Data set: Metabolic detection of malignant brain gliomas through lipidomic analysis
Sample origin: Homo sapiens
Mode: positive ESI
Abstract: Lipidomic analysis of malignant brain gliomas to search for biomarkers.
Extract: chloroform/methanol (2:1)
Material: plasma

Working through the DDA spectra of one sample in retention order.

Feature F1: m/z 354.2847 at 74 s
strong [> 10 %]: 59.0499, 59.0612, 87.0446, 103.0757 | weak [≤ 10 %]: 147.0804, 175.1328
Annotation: Ion C17H40NO6+, likely [M+NH4]+ of C17H36O6; structure open. Likely class: Organooxygen compounds. (p = 0.93).
Ranked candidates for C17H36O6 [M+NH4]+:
CCCCOCCOCCOCOCCOCCOCCCC 0.42
something else 0.58
Peak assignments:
175.1328 C9H19O3+
147.0804 C10H11O+
103.0757 C5H11O2+
87.0446 C4H7O2+
59.0499 C3H7O+

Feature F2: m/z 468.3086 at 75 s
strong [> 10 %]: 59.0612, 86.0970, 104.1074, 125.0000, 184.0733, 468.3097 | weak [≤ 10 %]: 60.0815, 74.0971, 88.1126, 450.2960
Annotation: LPC 14:0, C22H46NO7P, [M+H]+; lysophosphatidylcholine by its class-specific fragments.
Peak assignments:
468.3097 C22H47NO7P+ (precursor)
450.2960 C22H45NO6P+
125.0000 C2H6O4P+
104.1074 C5H14NO+
88.1126 C5H14N+
86.0970 C5H12N+
74.0971 C4H12N+
60.0815 C3H10N+

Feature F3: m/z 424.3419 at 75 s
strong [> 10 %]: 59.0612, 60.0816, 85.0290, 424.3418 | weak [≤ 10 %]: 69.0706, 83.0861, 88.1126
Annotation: The ion is C25H46NO4+. (p = 1.00).
Peak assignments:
424.3418 C25H46NO4+ (precursor)
88.1126 C5H14N+
85.0290 C4H5O2+
83.0861 C6H11+
69.0706 C5H9+
60.0816 C3H10N+

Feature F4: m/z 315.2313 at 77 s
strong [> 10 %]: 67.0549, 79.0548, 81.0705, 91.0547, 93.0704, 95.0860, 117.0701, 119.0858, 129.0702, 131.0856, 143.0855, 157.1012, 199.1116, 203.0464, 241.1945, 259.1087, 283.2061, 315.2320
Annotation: The ion is C21H31O2+. (p = 0.98).
Peak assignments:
315.2320 C21H31O2+ (precursor)
283.2061 C20H27O+
241.1945 C18H25+
199.1116 C14H15O+
157.1012 C12H13+
143.0855 C11H11+
131.0856 C10H11+
129.0702 C10H9+
119.0858 C9H11+
117.0701 C9H9+
95.0860 C7H11+
93.0704 C7H9+
91.0547 C7H7+
81.0705 C6H9+
79.0548 C6H7+
67.0549 C5H7+

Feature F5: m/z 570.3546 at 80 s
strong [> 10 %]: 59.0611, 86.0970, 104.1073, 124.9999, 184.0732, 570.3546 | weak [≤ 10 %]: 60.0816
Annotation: Level 3: LPC 22:5 | C30H52NO7P | [M+H]+.
Peak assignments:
570.3546 C30H53NO7P+ (precursor)
124.9999 C2H6O4P+
104.1073 C5H14NO+
86.0970 C5H12N+
60.0816 C3H10N+

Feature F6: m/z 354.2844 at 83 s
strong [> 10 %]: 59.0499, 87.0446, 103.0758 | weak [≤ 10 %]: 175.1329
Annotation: Ion C17H40NO6+, likely [M+NH4]+ of C17H36O6; structure open. Likely class: Organooxygen compounds. (p = 0.94).
Ranked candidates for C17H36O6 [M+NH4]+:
CCCCOCCOCCOCOCCOCCOCCCC 0.42
something else 0.58
Peak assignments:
175.1329 C9H19O3+
103.0758 C5H11O2+
87.0446 C4H7O2+
59.0499 C3H7O+

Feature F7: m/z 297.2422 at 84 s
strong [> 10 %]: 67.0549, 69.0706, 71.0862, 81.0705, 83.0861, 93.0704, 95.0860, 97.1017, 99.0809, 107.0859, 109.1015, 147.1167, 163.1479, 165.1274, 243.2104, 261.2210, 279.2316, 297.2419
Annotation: The ion is C18H33O3+. (p = 1.00).
Peak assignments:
297.2419 C18H33O3+ (precursor)
279.2316 C18H31O2+
261.2210 C18H29O+
243.2104 C18H27+
165.1274 C11H17O+
163.1479 C12H19+
147.1167 C11H15+
109.1015 C8H13+
107.0859 C8H11+
99.0809 C6H11O+
97.1017 C7H13+
95.0860 C7H11+
93.0704 C7H9+
83.0861 C6H11+
81.0705 C6H9+
71.0862 C5H11+
69.0706 C5H9+
67.0549 C5H7+

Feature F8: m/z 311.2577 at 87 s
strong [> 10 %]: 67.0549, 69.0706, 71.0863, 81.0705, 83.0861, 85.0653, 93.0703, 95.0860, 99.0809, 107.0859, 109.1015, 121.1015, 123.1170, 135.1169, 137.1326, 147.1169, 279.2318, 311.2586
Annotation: The ion is C19H35O3+. (p = 0.99).
Peak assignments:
311.2586 C19H35O3+ (precursor)
279.2318 C18H31O2+
147.1169 C11H15+
137.1326 C10H17+
135.1169 C10H15+
123.1170 C9H15+
121.1015 C9H13+
109.1015 C8H13+
107.0859 C8H11+
99.0809 C6H11O+
95.0860 C7H11+
93.0703 C7H9+
85.0653 C5H9O+
83.0861 C6H11+
81.0705 C6H9+
71.0863 C5H11+
69.0706 C5H9+
67.0549 C5H7+
